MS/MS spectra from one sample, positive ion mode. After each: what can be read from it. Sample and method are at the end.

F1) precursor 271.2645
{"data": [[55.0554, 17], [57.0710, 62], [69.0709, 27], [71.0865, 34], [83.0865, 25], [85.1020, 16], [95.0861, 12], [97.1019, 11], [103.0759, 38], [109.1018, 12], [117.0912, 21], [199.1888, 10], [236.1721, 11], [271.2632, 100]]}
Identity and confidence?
C17H35O2+; most likely C17H34O2 as [M+H]+. No structure assigned. Likely class: Fatty Acyls. (p = 0.96). RT 60.9 min.
Peaks: 271.2632 precursor; 117.0912 C6H13O2+; 109.1018 C8H13+; 103.0759 C5H11O2+; 97.1019 C7H13+; 95.0861 C7H11+; 85.1020 C6H13+; 83.0865 C6H11+; 71.0865 C5H11+; 69.0709 C5H9+; 57.0710 C4H9+; 55.0554 C4H7+
Candidates for C17H34O2 [M+H]+, with the chance of each: 0.37 Methyl hexadecanoate, CCCCCCCCCCCCCCCC(=O)OC; 0.63 other

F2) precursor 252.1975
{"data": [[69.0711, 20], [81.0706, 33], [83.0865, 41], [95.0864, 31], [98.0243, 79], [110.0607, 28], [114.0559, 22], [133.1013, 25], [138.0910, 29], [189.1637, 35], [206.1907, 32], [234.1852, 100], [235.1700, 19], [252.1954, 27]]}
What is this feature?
The ion is C15H26NO2+. (p = 1.00). RT 60.8 min.
Peaks: 252.1954 precursor; 235.1700 C15H23O2+ loss of NH3; 234.1852 C15H24NO+ loss of H2O; 206.1907 C14H24N+ loss of CH2O2; 189.1637 C14H21+ loss of CH5NO2; 138.0910 C8H12NO+; 133.1013 C10H13+; 114.0559 C5H8NO2+; 110.0607 C6H8NO+; 98.0243 C4H4NO2+; 95.0864 C7H11+; 83.0865 C6H11+; 81.0706 C6H9+; 69.0711 C5H9+

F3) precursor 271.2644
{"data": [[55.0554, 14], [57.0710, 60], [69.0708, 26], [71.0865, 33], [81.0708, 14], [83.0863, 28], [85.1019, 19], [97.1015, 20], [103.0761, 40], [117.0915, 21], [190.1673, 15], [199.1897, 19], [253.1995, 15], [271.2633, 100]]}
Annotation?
C17H35O2+; most likely C17H34O2 as [M+H]+. No structure assigned. Likely class: Fatty Acyls. (p = 0.95). RT 60.8 min.
Peaks: 271.2633 precursor; 117.0915 C6H13O2+; 103.0761 C5H11O2+; 97.1015 C7H13+; 85.1019 C6H13+; 83.0863 C6H11+; 81.0708 C6H9+; 71.0865 C5H11+; 69.0708 C5H9+; 57.0710 C4H9+; 55.0554 C4H7+
Candidates for C17H34O2 [M+H]+, with the chance of each: 0.37 Methyl hexadecanoate, CCCCCCCCCCCCCCCC(=O)OC; 0.63 other

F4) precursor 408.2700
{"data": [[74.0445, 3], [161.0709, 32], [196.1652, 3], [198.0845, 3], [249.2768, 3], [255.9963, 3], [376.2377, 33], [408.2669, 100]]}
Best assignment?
Unassigned. RT 60.9 min.

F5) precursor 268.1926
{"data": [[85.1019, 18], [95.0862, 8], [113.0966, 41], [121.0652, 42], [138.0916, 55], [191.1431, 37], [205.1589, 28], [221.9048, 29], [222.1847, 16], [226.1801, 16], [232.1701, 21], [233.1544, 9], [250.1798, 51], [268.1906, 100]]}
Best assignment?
The ion is C15H26NO3+. (p = 1.00). RT 61.0 min.
Peaks: 268.1906 precursor; 250.1798 C15H24NO2+ loss of H2O; 233.1544 C15H21O2+ loss of H2O + NH3; 232.1701 C15H22NO+ loss of 2 H2O; 226.1801 C13H24NO2+ loss of C2H2O; 222.1847 C14H24NO+ loss of CH2O2; 205.1589 C14H21O+ loss of CH5NO2; 191.1431 C13H19O+ loss of C2H7NO2; 138.0916 C8H12NO+; 121.0652 C8H9O+; 113.0966 C7H13O+; 95.0862 C7H11+; 85.1019 C6H13+

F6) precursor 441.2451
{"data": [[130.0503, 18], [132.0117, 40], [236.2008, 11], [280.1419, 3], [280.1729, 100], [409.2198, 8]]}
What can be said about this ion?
Unassigned. RT 60.9 min.

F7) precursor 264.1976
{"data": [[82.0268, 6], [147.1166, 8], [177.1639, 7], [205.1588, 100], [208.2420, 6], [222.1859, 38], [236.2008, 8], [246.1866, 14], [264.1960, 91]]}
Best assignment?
C16H26NO2+; most likely C16H25NO2 as [M+H]+. No structure assigned. (p = 0.92). RT 61.0 min.
Peaks: 264.1960 precursor; 246.1866 C16H24NO+ loss of H2O; 236.2008 C15H26NO+ loss of CO; 222.1859 C14H24NO+ loss of C2H2O; 205.1588 C14H21O+ loss of C2H5NO; 177.1639 C13H21+ loss of C3H5NO2; 147.1166 C11H15+

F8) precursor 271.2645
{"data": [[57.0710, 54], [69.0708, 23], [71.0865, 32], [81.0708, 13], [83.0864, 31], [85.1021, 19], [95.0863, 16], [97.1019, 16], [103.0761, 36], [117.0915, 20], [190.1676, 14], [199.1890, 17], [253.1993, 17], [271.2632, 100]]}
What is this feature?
C17H35O2+; most likely C17H34O2 as [M+H]+. No structure assigned. Likely class: Fatty Acyls. (p = 0.95). RT 60.7 min.
Peaks: 271.2632 precursor; 117.0915 C6H13O2+; 103.0761 C5H11O2+; 97.1019 C7H13+; 95.0863 C7H11+; 85.1021 C6H13+; 83.0864 C6H11+; 81.0708 C6H9+; 71.0865 C5H11+; 69.0708 C5H9+; 57.0710 C4H9+
Candidates for C17H34O2 [M+H]+, with the chance of each: 0.37 Methyl hexadecanoate, CCCCCCCCCCCCCCCC(=O)OC; 0.63 other

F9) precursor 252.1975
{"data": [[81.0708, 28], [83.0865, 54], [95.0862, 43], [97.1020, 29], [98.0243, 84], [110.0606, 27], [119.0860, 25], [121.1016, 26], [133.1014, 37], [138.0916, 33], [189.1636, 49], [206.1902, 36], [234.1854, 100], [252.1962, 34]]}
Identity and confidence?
The ion is C15H26NO2+. (p = 1.00). RT 60.9 min.
Peaks: 252.1962 precursor; 234.1854 C15H24NO+ loss of H2O; 206.1902 C14H24N+ loss of CH2O2; 189.1636 C14H21+ loss of CH5NO2; 138.0916 C8H12NO+; 133.1014 C10H13+; 121.1016 C9H13+; 119.0860 C9H11+; 110.0606 C6H8NO+; 98.0243 C4H4NO2+; 97.1020 C7H13+; 95.0862 C7H11+; 83.0865 C6H11+; 81.0708 C6H9+

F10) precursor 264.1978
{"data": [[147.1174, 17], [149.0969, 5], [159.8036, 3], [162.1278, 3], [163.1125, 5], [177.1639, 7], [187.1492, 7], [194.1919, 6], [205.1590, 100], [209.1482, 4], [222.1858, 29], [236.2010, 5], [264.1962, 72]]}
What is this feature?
C16H26NO2+; most likely C16H25NO2 as [M+H]+. No structure assigned. (p = 0.92). RT 60.9 min.
Peaks: 264.1962 precursor; 236.2010 C15H26NO+ loss of CO; 222.1858 C14H24NO+ loss of C2H2O; 205.1590 C14H21O+ loss of C2H5NO; 194.1919 C13H24N+ loss of C3H2O2; 187.1492 C14H19+ loss of C2H7NO2; 177.1639 C13H21+ loss of C3H5NO2; 163.1125 C11H15O+; 149.0969 C10H13O+; 147.1174 C11H15+

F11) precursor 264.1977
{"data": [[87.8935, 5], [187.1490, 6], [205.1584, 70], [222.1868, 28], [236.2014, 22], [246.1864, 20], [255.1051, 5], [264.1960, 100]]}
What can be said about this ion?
The ion is C16H26NO2+. (p = 0.99). RT 61.0 min.
Peaks: 264.1960 precursor; 246.1864 C16H24NO+ loss of H2O; 236.2014 C15H26NO+ loss of CO; 222.1868 C14H24NO+ loss of C2H2O; 205.1584 C14H21O+ loss of C2H5NO; 187.1490 C14H19+ loss of C2H7NO2

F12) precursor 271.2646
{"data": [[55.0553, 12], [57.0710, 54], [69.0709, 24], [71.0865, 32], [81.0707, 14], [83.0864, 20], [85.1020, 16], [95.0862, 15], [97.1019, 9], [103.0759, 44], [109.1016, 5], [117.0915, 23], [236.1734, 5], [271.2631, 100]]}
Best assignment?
C17H35O2+; most likely C17H34O2 as [M+H]+. No structure assigned. Likely class: Fatty Acyls. (p = 0.97). RT 60.9 min.
Peaks: 271.2631 precursor; 117.0915 C6H13O2+; 109.1016 C8H13+; 103.0759 C5H11O2+; 97.1019 C7H13+; 95.0862 C7H11+; 85.1020 C6H13+; 83.0864 C6H11+; 81.0707 C6H9+; 71.0865 C5H11+; 69.0709 C5H9+; 57.0710 C4H9+; 55.0553 C4H7+
Candidates for C17H34O2 [M+H]+, with the chance of each: 0.37 Methyl hexadecanoate, CCCCCCCCCCCCCCCC(=O)OC; 0.63 other

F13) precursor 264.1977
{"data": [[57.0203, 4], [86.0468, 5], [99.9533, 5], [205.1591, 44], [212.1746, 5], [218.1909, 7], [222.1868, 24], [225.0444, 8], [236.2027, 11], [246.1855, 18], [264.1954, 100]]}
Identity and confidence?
The ion is C16H26NO2+. (p = 0.99). RT 61.0 min.
Peaks: 264.1954 precursor; 246.1855 C16H24NO+ loss of H2O; 236.2027 C15H26NO+ loss of CO; 222.1868 C14H24NO+ loss of C2H2O; 218.1909 C15H24N+ loss of CH2O2; 205.1591 C14H21O+ loss of C2H5NO

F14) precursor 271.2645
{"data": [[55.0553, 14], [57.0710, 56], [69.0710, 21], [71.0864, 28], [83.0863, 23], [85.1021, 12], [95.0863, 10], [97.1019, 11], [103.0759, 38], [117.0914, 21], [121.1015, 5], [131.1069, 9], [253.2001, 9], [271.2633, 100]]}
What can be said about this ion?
C17H35O2+; most likely C17H34O2 as [M+H]+. No structure assigned. (p = 0.98). RT 60.9 min.
Peaks: 271.2633 precursor; 131.1069 C7H15O2+; 121.1015 C9H13+; 117.0914 C6H13O2+; 103.0759 C5H11O2+; 97.1019 C7H13+; 95.0863 C7H11+; 85.1021 C6H13+; 83.0863 C6H11+; 71.0864 C5H11+; 69.0710 C5H9+; 57.0710 C4H9+; 55.0553 C4H7+
Candidates for C17H34O2 [M+H]+, with the chance of each: 0.38 Methyl hexadecanoate, CCCCCCCCCCCCCCCC(=O)OC; 0.62 other

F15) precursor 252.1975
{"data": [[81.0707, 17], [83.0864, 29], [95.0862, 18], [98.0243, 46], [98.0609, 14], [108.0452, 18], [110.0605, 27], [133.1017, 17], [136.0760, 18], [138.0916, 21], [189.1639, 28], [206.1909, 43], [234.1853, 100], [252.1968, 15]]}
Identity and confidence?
The ion is C15H26NO2+. (p = 1.00). RT 60.8 min.
Peaks: 252.1968 precursor; 234.1853 C15H24NO+ loss of H2O; 206.1909 C14H24N+ loss of CH2O2; 189.1639 C14H21+ loss of CH5NO2; 138.0916 C8H12NO+; 136.0760 C8H10NO+; 133.1017 C10H13+; 110.0605 C6H8NO+; 108.0452 C6H6NO+; 98.0609 C5H8NO+; 98.0243 C4H4NO2+; 95.0862 C7H11+; 83.0864 C6H11+; 81.0707 C6H9+

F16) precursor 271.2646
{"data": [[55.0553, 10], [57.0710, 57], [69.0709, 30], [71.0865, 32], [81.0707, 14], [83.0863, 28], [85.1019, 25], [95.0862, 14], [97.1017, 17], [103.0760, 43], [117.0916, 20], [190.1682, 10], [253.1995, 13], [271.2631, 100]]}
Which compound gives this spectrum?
C17H35O2+; most likely C17H34O2 as [M+H]+. No structure assigned. Likely class: Fatty Acyls. (p = 0.97). RT 60.7 min.
Peaks: 271.2631 precursor; 117.0916 C6H13O2+; 103.0760 C5H11O2+; 97.1017 C7H13+; 95.0862 C7H11+; 85.1019 C6H13+; 83.0863 C6H11+; 81.0707 C6H9+; 71.0865 C5H11+; 69.0709 C5H9+; 57.0710 C4H9+; 55.0553 C4H7+
Candidates for C17H34O2 [M+H]+, with the chance of each: 0.37 Methyl hexadecanoate, CCCCCCCCCCCCCCCC(=O)OC; 0.63 other

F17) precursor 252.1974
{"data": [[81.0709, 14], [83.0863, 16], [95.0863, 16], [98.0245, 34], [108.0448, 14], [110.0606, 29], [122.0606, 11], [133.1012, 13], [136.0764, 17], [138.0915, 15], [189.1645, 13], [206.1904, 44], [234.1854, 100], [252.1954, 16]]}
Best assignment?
The ion is C15H26NO2+. (p = 1.00). RT 60.7 min.
Peaks: 252.1954 precursor; 234.1854 C15H24NO+ loss of H2O; 206.1904 C14H24N+ loss of CH2O2; 189.1645 C14H21+ loss of CH5NO2; 138.0915 C8H12NO+; 136.0764 C8H10NO+; 133.1012 C10H13+; 122.0606 C7H8NO+; 110.0606 C6H8NO+; 108.0448 C6H6NO+; 98.0245 C4H4NO2+; 95.0863 C7H11+; 83.0863 C6H11+; 81.0709 C6H9+

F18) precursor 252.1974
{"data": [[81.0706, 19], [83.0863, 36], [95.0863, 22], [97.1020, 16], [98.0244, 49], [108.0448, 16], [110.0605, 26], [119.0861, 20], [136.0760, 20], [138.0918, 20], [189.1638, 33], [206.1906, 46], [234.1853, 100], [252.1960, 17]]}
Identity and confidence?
The ion is C15H26NO2+. (p = 1.00). RT 60.8 min.
Peaks: 252.1960 precursor; 234.1853 C15H24NO+ loss of H2O; 206.1906 C14H24N+ loss of CH2O2; 189.1638 C14H21+ loss of CH5NO2; 138.0918 C8H12NO+; 136.0760 C8H10NO+; 119.0861 C9H11+; 110.0605 C6H8NO+; 108.0448 C6H6NO+; 98.0244 C4H4NO2+; 97.1020 C7H13+; 95.0863 C7H11+; 83.0863 C6H11+; 81.0706 C6H9+

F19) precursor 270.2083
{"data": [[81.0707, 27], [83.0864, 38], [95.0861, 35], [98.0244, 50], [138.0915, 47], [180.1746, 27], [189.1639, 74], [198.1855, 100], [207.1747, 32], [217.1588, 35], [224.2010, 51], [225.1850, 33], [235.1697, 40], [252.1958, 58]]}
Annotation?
Tentative composition C15H28NO3+. (p = 0.80). RT 60.8 min.
Peaks: 252.1958 C15H26NO2+ loss of H2O; 235.1697 C15H23O2+ loss of H2O + NH3; 225.1850 C14H25O2+ loss of CH3NO; 224.2010 C14H26NO+ loss of CH2O2; 217.1588 C15H21O+ loss of 2 H2O + NH3; 207.1747 C14H23O+ loss of CH5NO2; 198.1855 C12H24NO+ loss of C3H4O2; 189.1639 C14H21+ loss of CH7NO3; 180.1746 C12H22N+ loss of C3H6O3; 95.0861 C7H11+; 83.0864 C6H11+; 81.0707 C6H9+

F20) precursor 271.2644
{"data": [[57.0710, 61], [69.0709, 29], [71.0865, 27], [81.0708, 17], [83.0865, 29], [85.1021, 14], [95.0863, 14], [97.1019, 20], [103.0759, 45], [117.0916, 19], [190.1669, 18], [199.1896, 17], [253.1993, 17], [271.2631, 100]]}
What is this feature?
C17H35O2+; most likely C17H34O2 as [M+H]+. No structure assigned. Likely class: Fatty Acyls. (p = 0.94). RT 60.8 min.
Peaks: 271.2631 precursor; 117.0916 C6H13O2+; 103.0759 C5H11O2+; 97.1019 C7H13+; 95.0863 C7H11+; 85.1021 C6H13+; 83.0865 C6H11+; 81.0708 C6H9+; 71.0865 C5H11+; 69.0709 C5H9+; 57.0710 C4H9+
Candidates for C17H34O2 [M+H]+, with the chance of each: 0.36 Methyl hexadecanoate, CCCCCCCCCCCCCCCC(=O)OC; 0.64 other

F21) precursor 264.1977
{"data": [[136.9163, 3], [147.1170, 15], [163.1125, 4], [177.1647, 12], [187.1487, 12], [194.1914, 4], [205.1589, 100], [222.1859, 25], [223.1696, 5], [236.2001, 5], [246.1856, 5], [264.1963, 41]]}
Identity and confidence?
C16H26NO2+; most likely C16H25NO2 as [M+H]+. No structure assigned. (p = 0.92). RT 60.9 min.
Peaks: 264.1963 precursor; 246.1856 C16H24NO+ loss of H2O; 223.1696 C14H23O2+ loss of C2H3N; 222.1859 C14H24NO+ loss of C2H2O; 205.1589 C14H21O+ loss of C2H5NO; 194.1914 C13H24N+ loss of C3H2O2; 187.1487 C14H19+ loss of C2H7NO2; 177.1647 C13H21+ loss of C3H5NO2; 163.1125 C11H15O+; 147.1170 C11H15+

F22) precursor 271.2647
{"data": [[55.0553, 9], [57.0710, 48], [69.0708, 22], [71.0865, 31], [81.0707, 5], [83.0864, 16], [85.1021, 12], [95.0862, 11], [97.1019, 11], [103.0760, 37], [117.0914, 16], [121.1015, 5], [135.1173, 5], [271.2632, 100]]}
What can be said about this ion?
C17H35O2+; most likely C17H34O2 as [M+H]+. No structure assigned. Likely class: Fatty Acyls. (p = 0.98). RT 61.0 min.
Peaks: 271.2632 precursor; 135.1173 C10H15+; 121.1015 C9H13+; 117.0914 C6H13O2+; 103.0760 C5H11O2+; 97.1019 C7H13+; 95.0862 C7H11+; 85.1021 C6H13+; 83.0864 C6H11+; 81.0707 C6H9+; 71.0865 C5H11+; 69.0708 C5H9+; 57.0710 C4H9+; 55.0553 C4H7+
Candidates for C17H34O2 [M+H]+, with the chance of each: 0.38 Methyl hexadecanoate, CCCCCCCCCCCCCCCC(=O)OC; 0.62 other

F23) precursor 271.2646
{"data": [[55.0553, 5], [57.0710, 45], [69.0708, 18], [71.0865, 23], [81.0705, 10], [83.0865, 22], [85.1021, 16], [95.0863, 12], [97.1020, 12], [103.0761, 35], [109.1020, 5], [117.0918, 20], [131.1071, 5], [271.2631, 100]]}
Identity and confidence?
C17H35O2+; most likely C17H34O2 as [M+H]+. No structure assigned. Likely class: Fatty Acyls. (p = 0.98). RT 61.0 min.
Peaks: 271.2631 precursor; 131.1071 C7H15O2+; 117.0918 C6H13O2+; 109.1020 C8H13+; 103.0761 C5H11O2+; 97.1020 C7H13+; 95.0863 C7H11+; 85.1021 C6H13+; 83.0865 C6H11+; 81.0705 C6H9+; 71.0865 C5H11+; 69.0708 C5H9+; 57.0710 C4H9+; 55.0553 C4H7+
Candidates for C17H34O2 [M+H]+, with the chance of each: 0.38 Methyl hexadecanoate, CCCCCCCCCCCCCCCC(=O)OC; 0.62 other

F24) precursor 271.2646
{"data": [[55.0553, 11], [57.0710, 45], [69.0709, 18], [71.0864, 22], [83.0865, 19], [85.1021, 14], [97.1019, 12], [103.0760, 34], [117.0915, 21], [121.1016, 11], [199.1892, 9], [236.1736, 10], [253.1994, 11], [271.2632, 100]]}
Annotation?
C17H35O2+; most likely C17H34O2 as [M+H]+. No structure assigned. Likely class: Fatty Acyls. (p = 0.95). RT 60.7 min.
Peaks: 271.2632 precursor; 121.1016 C9H13+; 117.0915 C6H13O2+; 103.0760 C5H11O2+; 97.1019 C7H13+; 85.1021 C6H13+; 83.0865 C6H11+; 71.0864 C5H11+; 69.0709 C5H9+; 57.0710 C4H9+; 55.0553 C4H7+
Candidates for C17H34O2 [M+H]+, with the chance of each: 0.37 Methyl hexadecanoate, CCCCCCCCCCCCCCCC(=O)OC; 0.63 other

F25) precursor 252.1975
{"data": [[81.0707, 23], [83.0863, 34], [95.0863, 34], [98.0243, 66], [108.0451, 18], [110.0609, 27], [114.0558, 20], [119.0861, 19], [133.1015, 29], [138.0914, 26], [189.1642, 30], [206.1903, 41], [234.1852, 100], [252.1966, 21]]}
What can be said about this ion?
The ion is C15H26NO2+. (p = 1.00). RT 60.8 min.
Peaks: 252.1966 precursor; 234.1852 C15H24NO+ loss of H2O; 206.1903 C14H24N+ loss of CH2O2; 189.1642 C14H21+ loss of CH5NO2; 138.0914 C8H12NO+; 133.1015 C10H13+; 119.0861 C9H11+; 114.0558 C5H8NO2+; 110.0609 C6H8NO+; 108.0451 C6H6NO+; 98.0243 C4H4NO2+; 95.0863 C7H11+; 83.0863 C6H11+; 81.0707 C6H9+

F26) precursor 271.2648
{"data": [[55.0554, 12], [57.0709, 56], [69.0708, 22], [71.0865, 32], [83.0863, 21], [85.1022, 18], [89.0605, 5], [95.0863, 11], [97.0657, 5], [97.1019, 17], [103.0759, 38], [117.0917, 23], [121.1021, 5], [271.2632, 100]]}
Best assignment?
C17H35O2+; most likely C17H34O2 as [M+H]+. No structure assigned. Likely class: Fatty Acyls. (p = 0.98). RT 61.0 min.
Peaks: 271.2632 precursor; 121.1021 C9H13+; 117.0917 C6H13O2+; 103.0759 C5H11O2+; 97.1019 C7H13+; 97.0657 C6H9O+; 95.0863 C7H11+; 85.1022 C6H13+; 83.0863 C6H11+; 71.0865 C5H11+; 69.0708 C5H9+; 57.0709 C4H9+; 55.0554 C4H7+
Candidates for C17H34O2 [M+H]+, with the chance of each: 0.38 Methyl hexadecanoate, CCCCCCCCCCCCCCCC(=O)OC; 0.62 other

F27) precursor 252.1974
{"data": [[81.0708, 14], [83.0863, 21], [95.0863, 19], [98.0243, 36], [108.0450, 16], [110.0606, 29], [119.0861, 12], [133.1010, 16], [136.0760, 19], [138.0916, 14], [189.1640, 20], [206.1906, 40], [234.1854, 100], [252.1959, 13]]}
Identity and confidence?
The ion is C15H26NO2+. (p = 1.00). RT 60.7 min.
Peaks: 252.1959 precursor; 234.1854 C15H24NO+ loss of H2O; 206.1906 C14H24N+ loss of CH2O2; 189.1640 C14H21+ loss of CH5NO2; 138.0916 C8H12NO+; 136.0760 C8H10NO+; 133.1010 C10H13+; 119.0861 C9H11+; 110.0606 C6H8NO+; 108.0450 C6H6NO+; 98.0243 C4H4NO2+; 95.0863 C7H11+; 83.0863 C6H11+; 81.0708 C6H9+

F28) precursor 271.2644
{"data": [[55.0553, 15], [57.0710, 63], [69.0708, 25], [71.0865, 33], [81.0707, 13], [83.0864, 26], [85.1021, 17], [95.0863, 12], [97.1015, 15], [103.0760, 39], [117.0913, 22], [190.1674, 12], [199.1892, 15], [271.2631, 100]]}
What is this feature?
C17H35O2+; most likely C17H34O2 as [M+H]+. No structure assigned. Likely class: Fatty Acyls. (p = 0.96). RT 60.9 min.
Peaks: 271.2631 precursor; 117.0913 C6H13O2+; 103.0760 C5H11O2+; 97.1015 C7H13+; 95.0863 C7H11+; 85.1021 C6H13+; 83.0864 C6H11+; 81.0707 C6H9+; 71.0865 C5H11+; 69.0708 C5H9+; 57.0710 C4H9+; 55.0553 C4H7+
Candidates for C17H34O2 [M+H]+, with the chance of each: 0.37 Methyl hexadecanoate, CCCCCCCCCCCCCCCC(=O)OC; 0.63 other

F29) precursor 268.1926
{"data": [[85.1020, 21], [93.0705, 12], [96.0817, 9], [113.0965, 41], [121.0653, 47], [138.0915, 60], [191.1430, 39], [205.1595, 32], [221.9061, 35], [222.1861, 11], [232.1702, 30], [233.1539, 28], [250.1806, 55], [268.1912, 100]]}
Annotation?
The ion is C15H26NO3+. (p = 1.00). RT 61.0 min.
Peaks: 268.1912 precursor; 250.1806 C15H24NO2+ loss of H2O; 233.1539 C15H21O2+ loss of H2O + NH3; 232.1702 C15H22NO+ loss of 2 H2O; 222.1861 C14H24NO+ loss of CH2O2; 205.1595 C14H21O+ loss of CH5NO2; 191.1430 C13H19O+ loss of C2H7NO2; 138.0915 C8H12NO+; 121.0653 C8H9O+; 113.0965 C7H13O+; 96.0817 C6H10N+; 93.0705 C7H9+; 85.1020 C6H13+

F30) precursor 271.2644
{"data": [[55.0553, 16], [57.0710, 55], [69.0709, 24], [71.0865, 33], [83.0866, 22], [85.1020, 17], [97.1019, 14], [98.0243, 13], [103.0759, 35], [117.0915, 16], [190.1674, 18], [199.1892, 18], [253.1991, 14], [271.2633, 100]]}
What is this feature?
C17H35O2+; most likely C17H34O2 as [M+H]+. No structure assigned. Likely class: Fatty Acyls. (p = 0.95). RT 60.8 min.
Peaks: 271.2633 precursor; 117.0915 C6H13O2+; 103.0759 C5H11O2+; 97.1019 C7H13+; 85.1020 C6H13+; 83.0866 C6H11+; 71.0865 C5H11+; 69.0709 C5H9+; 57.0710 C4H9+; 55.0553 C4H7+
Candidates for C17H34O2 [M+H]+, with the chance of each: 0.37 Methyl hexadecanoate, CCCCCCCCCCCCCCCC(=O)OC; 0.63 other

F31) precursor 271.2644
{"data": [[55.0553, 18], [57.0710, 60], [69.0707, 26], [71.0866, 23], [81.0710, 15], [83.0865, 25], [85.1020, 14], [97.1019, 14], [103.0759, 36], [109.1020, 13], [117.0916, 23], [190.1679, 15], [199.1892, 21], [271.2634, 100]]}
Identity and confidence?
C17H35O2+; most likely C17H34O2 as [M+H]+. No structure assigned. Likely class: Fatty Acyls. (p = 0.95). RT 60.9 min.
Peaks: 271.2634 precursor; 117.0916 C6H13O2+; 109.1020 C8H13+; 103.0759 C5H11O2+; 97.1019 C7H13+; 85.1020 C6H13+; 83.0865 C6H11+; 81.0710 C6H9+; 71.0866 C5H11+; 69.0707 C5H9+; 57.0710 C4H9+; 55.0553 C4H7+
Candidates for C17H34O2 [M+H]+, with the chance of each: 0.37 Methyl hexadecanoate, CCCCCCCCCCCCCCCC(=O)OC; 0.63 other

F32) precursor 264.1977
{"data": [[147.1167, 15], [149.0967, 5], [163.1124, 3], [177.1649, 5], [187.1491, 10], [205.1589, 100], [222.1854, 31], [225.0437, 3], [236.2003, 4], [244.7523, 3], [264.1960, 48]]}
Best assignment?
C16H26NO2+; most likely C16H25NO2 as [M+H]+. No structure assigned. (p = 0.92). RT 60.8 min.
Peaks: 264.1960 precursor; 236.2003 C15H26NO+ loss of CO; 222.1854 C14H24NO+ loss of C2H2O; 205.1589 C14H21O+ loss of C2H5NO; 187.1491 C14H19+ loss of C2H7NO2; 177.1649 C13H21+ loss of C3H5NO2; 149.0967 C10H13O+; 147.1167 C11H15+

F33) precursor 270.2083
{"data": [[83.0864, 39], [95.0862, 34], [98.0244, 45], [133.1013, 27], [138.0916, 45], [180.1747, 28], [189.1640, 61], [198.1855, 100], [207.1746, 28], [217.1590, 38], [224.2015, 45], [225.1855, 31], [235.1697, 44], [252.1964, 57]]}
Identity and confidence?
Tentative composition C15H28NO3+. (p = 0.80). RT 60.9 min.
Peaks: 252.1964 C15H26NO2+ loss of H2O; 235.1697 C15H23O2+ loss of H2O + NH3; 225.1855 C14H25O2+ loss of CH3NO; 224.2015 C14H26NO+ loss of CH2O2; 217.1590 C15H21O+ loss of 2 H2O + NH3; 207.1746 C14H23O+ loss of CH5NO2; 198.1855 C12H24NO+ loss of C3H4O2; 189.1640 C14H21+ loss of CH7NO3; 180.1747 C12H22N+ loss of C3H6O3; 133.1013 C10H13+; 95.0862 C7H11+; 83.0864 C6H11+

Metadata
Organism: Streptomyces coelicolor
Instrument: Diones UltiMate 3000
Preparation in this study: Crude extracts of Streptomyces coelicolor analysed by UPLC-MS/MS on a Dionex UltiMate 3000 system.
Project: Streptomyces data August 2019
Keywords: Streptomyces
